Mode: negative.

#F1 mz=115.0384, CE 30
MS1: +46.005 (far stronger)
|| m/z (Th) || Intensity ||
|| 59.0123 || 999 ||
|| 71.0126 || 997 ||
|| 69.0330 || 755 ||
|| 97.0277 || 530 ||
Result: Ion formula C5H7O3-; adduct and structure open. Elutes at 9.1 min.
Peaks:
- 59.0123 = C2H3O2- (C3H4O lost)
- 69.0330 = C4H5O- (CH2O2 lost)
- 71.0126 = C3H3O2- (C2H4O lost)
- 97.0277 = C5H5O2- (H2O lost)

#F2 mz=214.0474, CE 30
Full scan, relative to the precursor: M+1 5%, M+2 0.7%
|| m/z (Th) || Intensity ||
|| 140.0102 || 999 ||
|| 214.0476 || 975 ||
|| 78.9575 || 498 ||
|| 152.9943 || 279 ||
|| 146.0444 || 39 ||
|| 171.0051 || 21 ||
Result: Ion formula C5H13NO6P-; adduct and structure open. Elutes at 9.0 min.
Peaks:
- 78.9575 = O3P-
- 140.0102 = C2H7NO4P- (C3H6O2 lost)
- 152.9943 = C3H6O5P- (C2H7NO lost)
- 214.0476 = C5H13NO6P- (precursor)

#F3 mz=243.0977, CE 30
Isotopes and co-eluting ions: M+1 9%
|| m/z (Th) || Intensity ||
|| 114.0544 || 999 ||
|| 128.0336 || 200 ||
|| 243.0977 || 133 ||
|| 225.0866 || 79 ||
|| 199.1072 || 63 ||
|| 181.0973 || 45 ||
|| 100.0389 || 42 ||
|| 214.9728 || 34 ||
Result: Ion formula C10H15N2O5-; adduct and structure open. Elutes at 8.8 min.
Peaks:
- 100.0389 = C4H6NO2-
- 114.0544 = C5H8NO2-
- 128.0336 = C5H6NO3-
- 181.0973 = C9H13N2O2- (CH2O3 lost)
- 199.1072 = C9H15N2O3- (CO2 lost)
- 225.0866 = C10H13N2O4- (H2O lost)
- 243.0977 = C10H15N2O5- (precursor)

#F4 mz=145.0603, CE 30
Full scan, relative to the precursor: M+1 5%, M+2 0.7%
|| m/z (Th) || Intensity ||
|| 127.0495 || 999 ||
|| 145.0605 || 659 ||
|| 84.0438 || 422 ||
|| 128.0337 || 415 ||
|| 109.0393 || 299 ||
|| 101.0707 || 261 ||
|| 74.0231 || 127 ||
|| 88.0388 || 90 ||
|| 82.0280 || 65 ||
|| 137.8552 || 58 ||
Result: [M-H]- of Glutamine (C5H10N2O3); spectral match. N=C(O)CCC(N)C(=O)O. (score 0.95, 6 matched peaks). Elutes at 8.7 min.
Peaks:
- 74.0231 = C2H4NO2- glycinate
- 84.0438 = C4H6NO- (CH3NO2 lost)
- 101.0707 = C4H9N2O- (CO2 lost)
- 109.0393 = C5H5N2O- (2 H2O lost)
- 127.0495 = C5H7N2O2- (H2O lost)
- 128.0337 = C5H6NO3- (NH3 lost)
- 145.0605 = C5H9N2O3- (precursor)

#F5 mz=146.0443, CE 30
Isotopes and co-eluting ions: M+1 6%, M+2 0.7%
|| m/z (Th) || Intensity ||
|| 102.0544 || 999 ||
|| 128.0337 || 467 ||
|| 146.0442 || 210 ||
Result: C5H9NO4, seen as [M-H]-; assigned to glutamic acid, NC(CCC(=O)O)C(=O)O. Elutes at 8.9 min.
Peaks:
- 102.0544 = C4H8NO2- (CO2 lost)
- 128.0337 = C5H6NO3- (H2O lost)
- 146.0442 = C5H8NO4- (precursor)
Ranked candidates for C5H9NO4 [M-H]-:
- glutamic acid, NC(CCC(=O)O)C(=O)O: 0.96
- other: 0.04

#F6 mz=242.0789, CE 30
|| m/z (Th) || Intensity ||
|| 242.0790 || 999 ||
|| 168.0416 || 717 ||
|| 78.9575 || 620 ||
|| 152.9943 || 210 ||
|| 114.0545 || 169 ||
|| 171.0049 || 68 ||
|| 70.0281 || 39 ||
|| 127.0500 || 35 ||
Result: Ion formula C7H17NO6P-; adduct and structure open. Elutes at 8.7 min.
Peaks:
- 70.0281 = C3H4NO-
- 78.9575 = O3P-
- 114.0545 = C5H8NO2-
- 152.9943 = C3H6O5P- (C4H11NO lost)
- 168.0416 = C4H11NO4P- (C3H6O2 lost)
- 171.0049 = C3H8O6P- (C4H9N lost)
- 242.0790 = C7H17NO6P- (precursor)

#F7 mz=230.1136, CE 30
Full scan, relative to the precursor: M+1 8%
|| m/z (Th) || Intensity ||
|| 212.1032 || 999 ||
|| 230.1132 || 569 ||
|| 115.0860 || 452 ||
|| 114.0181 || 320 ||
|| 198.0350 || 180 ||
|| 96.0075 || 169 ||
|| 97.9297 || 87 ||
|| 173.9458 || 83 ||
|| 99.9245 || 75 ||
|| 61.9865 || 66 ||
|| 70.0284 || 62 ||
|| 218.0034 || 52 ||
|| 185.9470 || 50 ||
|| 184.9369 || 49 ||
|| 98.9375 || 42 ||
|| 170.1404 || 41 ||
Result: Ion formula C9H16N3O4-; adduct and structure open. Class: Carboxylic acids and derivatives. Elutes at 8.7 min.
Peaks:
- 70.0284 = C3H4NO-
- 96.0075 = C4H2NO2-
- 114.0181 = C4H4NO3-
- 115.0860 = C5H11N2O-
- 212.1032 = C9H14N3O3- (H2O lost)
- 230.1132 = C9H16N3O4- (precursor)

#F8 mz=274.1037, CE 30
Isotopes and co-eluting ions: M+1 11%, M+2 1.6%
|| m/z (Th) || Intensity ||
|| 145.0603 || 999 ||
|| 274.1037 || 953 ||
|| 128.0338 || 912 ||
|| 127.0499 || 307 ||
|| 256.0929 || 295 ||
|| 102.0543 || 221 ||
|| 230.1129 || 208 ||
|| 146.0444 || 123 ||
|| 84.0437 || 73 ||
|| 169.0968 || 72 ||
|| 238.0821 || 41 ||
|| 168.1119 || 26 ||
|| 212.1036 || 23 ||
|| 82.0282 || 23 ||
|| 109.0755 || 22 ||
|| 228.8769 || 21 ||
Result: Ion formula C10H16N3O6-; adduct and structure open. Elutes at 9.3 min.
Peaks:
- 84.0437 = C4H6NO-
- 102.0543 = C4H8NO2-
- 127.0499 = C5H7N2O2-
- 128.0338 = C5H6NO3-
- 145.0603 = C5H9N2O3-
- 146.0444 = C5H8NO4-
- 169.0968 = C8H13N2O2-
- 230.1129 = C9H16N3O4- (CO2 lost)
- 238.0821 = C10H12N3O4- (2 H2O lost)
- 256.0929 = C10H14N3O5- (H2O lost)
- 274.1037 = C10H16N3O6- (precursor)

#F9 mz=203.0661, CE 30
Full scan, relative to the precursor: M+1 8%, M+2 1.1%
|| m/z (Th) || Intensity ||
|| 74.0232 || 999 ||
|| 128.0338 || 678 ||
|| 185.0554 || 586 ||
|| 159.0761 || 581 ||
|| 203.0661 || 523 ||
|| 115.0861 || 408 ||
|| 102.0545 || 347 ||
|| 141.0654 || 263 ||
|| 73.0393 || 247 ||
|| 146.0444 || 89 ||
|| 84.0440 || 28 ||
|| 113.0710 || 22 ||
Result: Ion formula C7H11N2O5-; adduct and structure open. Class: Carboxylic acids and derivatives. Elutes at 9.2 min.
Peaks:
- 73.0393 = C2H5N2O-
- 74.0232 = C2H4NO2-
- 102.0545 = C4H8NO2-
- 115.0861 = C5H11N2O- (C2O4 lost)
- 128.0338 = C5H6NO3- (C2H5NO2 lost)
- 141.0654 = C6H9N2O2- (CH2O3 lost)
- 146.0444 = C5H8NO4- (C2H3NO lost)
- 159.0761 = C6H11N2O3- (CO2 lost)
- 185.0554 = C7H9N2O4- (H2O lost)
- 203.0661 = C7H11N2O5- (precursor)

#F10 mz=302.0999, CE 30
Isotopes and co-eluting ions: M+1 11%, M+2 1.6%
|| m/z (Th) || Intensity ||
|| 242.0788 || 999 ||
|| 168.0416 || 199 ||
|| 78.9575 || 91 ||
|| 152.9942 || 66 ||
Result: Ion formula C9H21NO8P-; adduct and structure open. Class: Organic phosphoric acids and derivatives. Elutes at 8.7 min.
Peaks:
- 78.9575 = O3P-
- 152.9942 = C3H6O5P-
- 168.0416 = C4H11NO4P-
- 242.0788 = C7H17NO6P- (C2H4O2 lost)
Ranked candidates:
- Glycero-3-phosphocholine, C[N+](C)(C)CCOP(=O)([O-])OCC(O)CO as [M+HCOO]-: 0.28
- CN(C)CCOP(=O)(O)OCC(O)CO as [M+CH3COO]-: 0.09
- beta-glycerylphosphocholine, C[N+](C)(C)CCOP(=O)([O-])OC(CO)CO as [M+HCOO]-: 0.05
- other: 0.58

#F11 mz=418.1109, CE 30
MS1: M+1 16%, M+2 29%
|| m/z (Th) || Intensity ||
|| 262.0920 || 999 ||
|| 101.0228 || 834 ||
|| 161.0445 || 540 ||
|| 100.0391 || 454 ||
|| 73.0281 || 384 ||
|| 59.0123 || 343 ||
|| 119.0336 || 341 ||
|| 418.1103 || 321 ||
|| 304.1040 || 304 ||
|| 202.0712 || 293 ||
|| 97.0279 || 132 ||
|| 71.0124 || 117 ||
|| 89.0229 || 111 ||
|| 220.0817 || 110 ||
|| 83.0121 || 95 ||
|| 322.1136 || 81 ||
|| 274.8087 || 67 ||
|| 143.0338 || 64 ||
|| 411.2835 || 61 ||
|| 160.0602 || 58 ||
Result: C14H25ClNO11-; most likely C14H25NO11 as [M+Cl]-. No structure assigned. Elutes at 8.8 min.
Peaks:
- 59.0123 = C2H3O2-
- 71.0124 = C3H3O2-
- 73.0281 = C3H5O2-
- 83.0121 = C4H3O2-
- 89.0229 = C3H5O3-
- 97.0279 = C5H5O2-
- 100.0391 = C4H6NO2-
- 101.0228 = C4H5O3-
- 119.0336 = C4H7O4-
- 143.0338 = C6H7O4-
- 160.0602 = C6H10NO4-
- 161.0445 = C6H9O5-
- 202.0712 = C8H12NO5-
- 220.0817 = C8H14NO6-
- 262.0920 = C10H16NO7-
- 322.1136 = C12H20NO9- (C2H5ClO2 lost)
- 418.1103 = C14H25ClNO11- (precursor)
Ranked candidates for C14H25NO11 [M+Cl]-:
- beta-GalNAc-(1->4)-Gal, CC(=O)NC1C(OC2C(CO)OC(O)C(O)C2O)OC(CO)C(O)C1O: 0.20
- beta-GlcpNAc-(1->6)-Galp, CC(=O)NC1C(OCC2OC(O)C(O)C(O)C2O)OC(CO)C(O)C1O: 0.16
- beta-GalpNAc-(1->2)-Galp, CC(=O)NC1C(OC2C(O)OC(CO)C(O)C2O)OC(CO)C(O)C1O: 0.06
- CC(=O)NC1C(OC(C(O)CO)C(O)C(O)C=O)OC(CO)C(O)C1O: 0.03
- other: 0.55

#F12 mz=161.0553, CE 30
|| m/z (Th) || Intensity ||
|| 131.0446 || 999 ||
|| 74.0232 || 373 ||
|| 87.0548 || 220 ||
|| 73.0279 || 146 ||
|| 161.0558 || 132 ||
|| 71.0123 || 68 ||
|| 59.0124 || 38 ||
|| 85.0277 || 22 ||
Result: C5H10N2O4, seen as [M-H]-. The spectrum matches Serylglycine, NC(CO)C(=O)NCC(=O)O (MSI level 2). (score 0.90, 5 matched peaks). Elutes at 9.3 min.
Peaks:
- 74.0232 = C2H4NO2- glycinate
- 87.0548 = C3H7N2O- (C2H2O3 lost)
- 131.0446 = C4H7N2O3- (CH2O lost)
- 161.0558 = C5H9N2O4- (precursor)

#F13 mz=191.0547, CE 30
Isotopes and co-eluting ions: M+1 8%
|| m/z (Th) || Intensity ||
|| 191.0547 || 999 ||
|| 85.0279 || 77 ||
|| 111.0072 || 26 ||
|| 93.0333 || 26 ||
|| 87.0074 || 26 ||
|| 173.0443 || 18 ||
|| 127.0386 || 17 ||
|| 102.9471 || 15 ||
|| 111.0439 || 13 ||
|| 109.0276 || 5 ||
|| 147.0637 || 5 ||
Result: Level 3: C7H12O6 | [M-H]- | Quinic acid or isomer | O=C(O)C1(O)CC(O)C(O)C(O)C1. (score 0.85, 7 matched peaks). Elutes at 8.8 min.
Peaks:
- 85.0279 = C4H5O2-
- 87.0074 = C3H3O3-
- 93.0333 = C6H5O- (CH6O5 lost)
- 109.0276 = C6H5O2- (CH6O4 lost)
- 111.0439 = C6H7O2- (CH4O4 lost)
- 127.0386 = C6H7O3- (CH2O2 + H2O lost)
- 173.0443 = C7H9O5- (H2O lost)
- 191.0547 = C7H11O6- (precursor)

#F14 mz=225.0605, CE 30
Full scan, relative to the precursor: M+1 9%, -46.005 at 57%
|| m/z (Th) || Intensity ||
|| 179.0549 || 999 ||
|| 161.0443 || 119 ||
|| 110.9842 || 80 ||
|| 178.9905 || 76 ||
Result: Ion formula C7H13O8-; adduct and structure open. Elutes at 9.0 min.
Peaks:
- 161.0443 = C6H9O5- (CH2O2 + H2O lost)
- 179.0549 = C6H11O6- (CH2O2 lost)

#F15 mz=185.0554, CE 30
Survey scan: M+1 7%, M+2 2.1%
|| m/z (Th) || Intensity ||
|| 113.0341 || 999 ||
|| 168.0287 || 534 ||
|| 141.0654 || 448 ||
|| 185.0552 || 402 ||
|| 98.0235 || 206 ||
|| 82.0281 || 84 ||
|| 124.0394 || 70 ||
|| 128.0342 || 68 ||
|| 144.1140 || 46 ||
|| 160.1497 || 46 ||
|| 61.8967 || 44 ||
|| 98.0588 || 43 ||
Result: Tentative composition C7H9N2O4-. Possibly formed in the source. Elutes at 9.3 min.
Peaks:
- 82.0281 = C4H4NO-
- 98.0235 = C4H4NO2- (C3H5NO2 lost)
- 98.0588 = C5H8NO- (C2HNO3 lost)
- 113.0341 = C4H5N2O2- (C3H4O2 lost)
- 124.0394 = C6H6NO2- (CH3NO2 lost)
- 128.0342 = C5H6NO3- (C2H3NO lost)
- 141.0654 = C6H9N2O2- (CO2 lost)
- 168.0287 = C7H6NO4- (NH3 lost)
- 185.0552 = C7H9N2O4- (precursor)

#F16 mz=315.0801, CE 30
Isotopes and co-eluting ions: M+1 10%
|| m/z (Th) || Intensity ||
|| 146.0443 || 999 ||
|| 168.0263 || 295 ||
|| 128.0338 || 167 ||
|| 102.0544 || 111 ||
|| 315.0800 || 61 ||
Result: Ion formula C10H14F3N2O6-; adduct and structure open. Another ion of the same compound would help confirm this. Elutes at 8.9 min.
Peaks:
- 102.0544 = C4H8NO2-
- 146.0443 = C5H8NO4-
- 315.0800 = C10H14F3N2O6- (precursor)

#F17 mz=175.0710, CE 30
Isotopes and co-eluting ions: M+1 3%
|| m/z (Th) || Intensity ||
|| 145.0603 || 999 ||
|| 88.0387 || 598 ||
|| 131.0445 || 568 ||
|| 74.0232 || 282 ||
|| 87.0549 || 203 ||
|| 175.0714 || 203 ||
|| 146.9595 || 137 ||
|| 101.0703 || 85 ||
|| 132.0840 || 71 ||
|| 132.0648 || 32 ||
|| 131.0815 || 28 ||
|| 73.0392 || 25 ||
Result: C6H11N2O4-; most likely C6H12N2O4 as [M-H]-. No structure assigned. Class: Carboxylic acids and derivatives. Elutes at 8.9 min.
Peaks:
- 74.0232 = C2H4NO2-
- 87.0549 = C3H7N2O- (C3H4O3 lost)
- 88.0387 = C3H6NO2- (C3H5NO2 lost)
- 101.0703 = C4H9N2O- (C2H2O3 lost)
- 131.0445 = C4H7N2O3- (C2H4O lost)
- 145.0603 = C5H9N2O3- (CH2O lost)
- 175.0714 = C6H11N2O4- (precursor)
Ranked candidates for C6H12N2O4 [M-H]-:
- H-Thr-Gly-OH, CC(O)C(N)C(=O)NCC(=O)O: 0.43
- H-ser-ala-oh, CC(NC(=O)C(N)CO)C(=O)O: 0.07
- Glycyl-dl-threonine, CC(O)C(NC(=O)CN)C(=O)O: 0.06
- other: 0.44

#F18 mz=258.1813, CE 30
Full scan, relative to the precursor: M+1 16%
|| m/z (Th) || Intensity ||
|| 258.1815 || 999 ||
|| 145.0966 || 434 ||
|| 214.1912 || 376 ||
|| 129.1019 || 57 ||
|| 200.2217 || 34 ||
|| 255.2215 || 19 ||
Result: C12H24N3O3-; most likely C12H25N3O3 as [M-H]-. No structure assigned. Elutes at 9.2 min.
Peaks:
- 129.1019 = C6H13N2O-
- 145.0966 = C6H13N2O2-
- 214.1912 = C11H24N3O- (CO2 lost)
- 258.1815 = C12H24N3O3- (precursor)
Ranked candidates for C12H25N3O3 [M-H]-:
- isoleucyl-lysine, CCC(C)C(N)C(=O)NC(CCCCN)C(=O)O: 0.19
- leucyllysine, CC(C)CC(N)C(=O)NC(CCCCN)C(=O)O: 0.12
- 2-amino-6-(6-aminohexanoylamino)hexanoic acid, NCCCCCC(=O)NCCCCC(N)C(=O)O: 0.04
- other: 0.65

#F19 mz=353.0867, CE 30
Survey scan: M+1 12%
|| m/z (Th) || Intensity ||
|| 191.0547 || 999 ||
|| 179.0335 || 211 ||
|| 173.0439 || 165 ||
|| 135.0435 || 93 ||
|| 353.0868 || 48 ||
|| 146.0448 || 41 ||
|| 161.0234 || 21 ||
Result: Level 2: Chlorogenic Acid | C16H18O9 | [M-H]- | C1C(OC(=O)C=Cc2ccc(O)c(O)c2)C(O)C(O)CC1(O)C(=O)O. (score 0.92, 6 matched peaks). Elutes at 8.9 min.
Peaks:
- 135.0435 = C8H7O2- from *C=Cc1ccc(O)c(O)c1
- 161.0234 = C9H5O3- from *C(=O)C=Cc1ccc(O)c(O)c1
- 173.0439 = C7H9O5- from *C1CC(O)(C(=O)O)CC(O)C1O
- 179.0335 = C9H7O4- caffeate
- 191.0547 = C7H11O6- quinate
- 353.0868 = C16H17O9- (precursor)

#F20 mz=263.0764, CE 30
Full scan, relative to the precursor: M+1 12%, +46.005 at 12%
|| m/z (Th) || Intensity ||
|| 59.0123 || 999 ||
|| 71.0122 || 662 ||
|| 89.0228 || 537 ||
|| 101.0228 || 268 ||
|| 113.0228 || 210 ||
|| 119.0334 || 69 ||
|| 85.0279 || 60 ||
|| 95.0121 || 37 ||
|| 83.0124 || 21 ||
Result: C10H15O8-; most likely C10H16O8 as [M-H]-. No structure assigned. Elutes at 9.0 min.
Peaks:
- 59.0123 = C2H3O2-
- 71.0122 = C3H3O2-
- 85.0279 = C4H5O2-
- 89.0228 = C3H5O3-
- 101.0228 = C4H5O3-
- 113.0228 = C5H5O3-
- 119.0334 = C4H7O4-
Ranked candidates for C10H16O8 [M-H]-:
- Kinsenoside, O=C1CC(OC2OC(CO)C(O)C(O)C2O)CO1: 0.17
- other: 0.83

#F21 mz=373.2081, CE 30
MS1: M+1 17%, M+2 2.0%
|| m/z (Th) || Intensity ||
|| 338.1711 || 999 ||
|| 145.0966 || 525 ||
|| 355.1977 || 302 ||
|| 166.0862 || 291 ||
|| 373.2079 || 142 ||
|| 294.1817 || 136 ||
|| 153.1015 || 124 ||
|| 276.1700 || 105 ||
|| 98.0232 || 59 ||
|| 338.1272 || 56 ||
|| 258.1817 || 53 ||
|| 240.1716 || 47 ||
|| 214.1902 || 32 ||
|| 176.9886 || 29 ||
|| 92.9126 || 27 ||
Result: C16H29N4O6-; most likely C16H30N4O6 as [M-H]-. No structure assigned. Elutes at 9.3 min.
Peaks:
- 98.0232 = C4H4NO2-
- 145.0966 = C6H13N2O2-
- 153.1015 = C8H13N2O-
- 166.0862 = C9H12NO2-
- 276.1700 = C15H22N3O2- (CH7NO4 lost)
- 294.1817 = C15H24N3O3- (CH5NO3 lost)
- 338.1711 = C16H24N3O5- (H2O + NH3 lost)
- 355.1977 = C16H27N4O5- (H2O lost)
- 373.2079 = C16H29N4O6- (precursor)
Ranked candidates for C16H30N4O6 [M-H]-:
- aspartylleucyllysine, CC(C)CC(NC(=O)C(N)CC(=O)O)C(=O)NC(CCCCN)C(=O)O: 0.08
- aspartylisoleucyllysine, CCC(C)C(NC(=O)C(N)CC(=O)O)C(=O)NC(CCCCN)C(=O)O: 0.06
- other: 0.86

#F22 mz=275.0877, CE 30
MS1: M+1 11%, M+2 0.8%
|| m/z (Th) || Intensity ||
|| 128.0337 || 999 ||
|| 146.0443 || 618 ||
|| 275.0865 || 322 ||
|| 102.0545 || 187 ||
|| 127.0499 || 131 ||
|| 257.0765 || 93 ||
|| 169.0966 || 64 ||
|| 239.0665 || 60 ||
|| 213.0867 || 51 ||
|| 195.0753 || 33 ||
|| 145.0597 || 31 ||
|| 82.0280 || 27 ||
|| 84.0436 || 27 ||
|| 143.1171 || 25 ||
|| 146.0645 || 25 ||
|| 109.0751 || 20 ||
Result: Ion formula C10H15N2O7-; adduct and structure open. Elutes at 9.3 min.
Peaks:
- 102.0545 = C4H8NO2-
- 127.0499 = C5H7N2O2-
- 128.0337 = C5H6NO3-
- 146.0443 = C5H8NO4-
- 169.0966 = C8H13N2O2-
- 213.0867 = C9H13N2O4- (CH2O3 lost)
- 239.0665 = C10H11N2O5- (2 H2O lost)
- 257.0765 = C10H13N2O6- (H2O lost)
- 275.0865 = C10H15N2O7- (precursor)

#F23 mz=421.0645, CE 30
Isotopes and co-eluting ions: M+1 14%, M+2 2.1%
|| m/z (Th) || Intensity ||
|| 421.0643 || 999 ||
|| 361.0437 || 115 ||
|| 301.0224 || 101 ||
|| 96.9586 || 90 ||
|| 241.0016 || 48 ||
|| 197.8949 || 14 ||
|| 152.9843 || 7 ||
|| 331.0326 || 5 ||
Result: Ion formula C12H21O14S-; adduct and structure open. Elutes at 8.9 min.
Peaks:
- 96.9586 = HO4S-
- 152.9843 = C3H5O5S-
- 241.0016 = C6H9O8S-
- 301.0224 = C8H13O10S-
- 331.0326 = C9H15O11S- (C3H6O3 lost)
- 361.0437 = C10H17O12S- (C2H4O2 lost)
- 421.0643 = C12H21O14S- (precursor)

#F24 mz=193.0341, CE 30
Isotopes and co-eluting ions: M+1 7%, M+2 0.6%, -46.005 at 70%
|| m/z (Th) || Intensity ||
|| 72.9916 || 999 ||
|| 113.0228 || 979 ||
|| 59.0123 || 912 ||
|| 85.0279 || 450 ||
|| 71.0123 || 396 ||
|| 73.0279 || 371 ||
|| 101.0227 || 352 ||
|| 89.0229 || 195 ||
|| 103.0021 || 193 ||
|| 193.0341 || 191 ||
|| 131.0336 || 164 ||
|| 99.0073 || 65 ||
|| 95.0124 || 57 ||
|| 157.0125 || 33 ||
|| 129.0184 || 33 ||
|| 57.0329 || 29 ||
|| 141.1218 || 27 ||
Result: Ion formula C6H9O7-; adduct and structure open. Elutes at 8.7 min.
Peaks:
- 59.0123 = C2H3O2-
- 71.0123 = C3H3O2-
- 72.9916 = C2HO3-
- 73.0279 = C3H5O2-
- 85.0279 = C4H5O2-
- 89.0229 = C3H5O3-
- 95.0124 = C5H3O2- (CH6O5 lost)
- 99.0073 = C4H3O3- (C2H6O4 lost)
- 101.0227 = C4H5O3- (C2H4O4 lost)
- 103.0021 = C3H3O4- (C3H6O3 lost)
- 113.0228 = C5H5O3- (CH4O4 lost)
- 131.0336 = C5H7O4- (CH2O3 lost)
- 193.0341 = C6H9O7- (precursor)

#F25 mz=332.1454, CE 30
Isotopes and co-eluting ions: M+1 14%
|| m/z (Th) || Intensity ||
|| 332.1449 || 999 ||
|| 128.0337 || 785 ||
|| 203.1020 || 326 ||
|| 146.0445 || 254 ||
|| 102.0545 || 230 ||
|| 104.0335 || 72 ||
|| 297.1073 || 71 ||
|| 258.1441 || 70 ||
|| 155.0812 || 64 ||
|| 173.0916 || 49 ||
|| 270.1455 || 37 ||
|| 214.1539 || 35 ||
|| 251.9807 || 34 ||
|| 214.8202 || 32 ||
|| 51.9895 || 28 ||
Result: Ion formula C13H22N3O7-; adduct and structure open. Elutes at 8.7 min.
Peaks:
- 102.0545 = C4H8NO2-
- 104.0335 = C3H6NO3-
- 128.0337 = C5H6NO3-
- 146.0445 = C5H8NO4-
- 155.0812 = C7H11N2O2-
- 173.0916 = C7H13N2O3-
- 203.1020 = C8H15N2O4-
- 214.1539 = C10H20N3O2-
- 258.1441 = C11H20N3O4- (C2H2O3 lost)
- 297.1073 = C13H17N2O6- (H2O + NH3 lost)
- 332.1449 = C13H22N3O7- (precursor)

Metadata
Organism or sample type: Homo sapiens
Instrument: Thermo Q Exactive Plus Orbitrap
Study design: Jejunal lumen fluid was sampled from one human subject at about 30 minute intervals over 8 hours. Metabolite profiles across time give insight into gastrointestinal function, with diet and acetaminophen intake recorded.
Material: jejunum lumen supernatant
Method: HILIC, negative mode
Time: time point 17
Run details: factor: Time point 17
Project: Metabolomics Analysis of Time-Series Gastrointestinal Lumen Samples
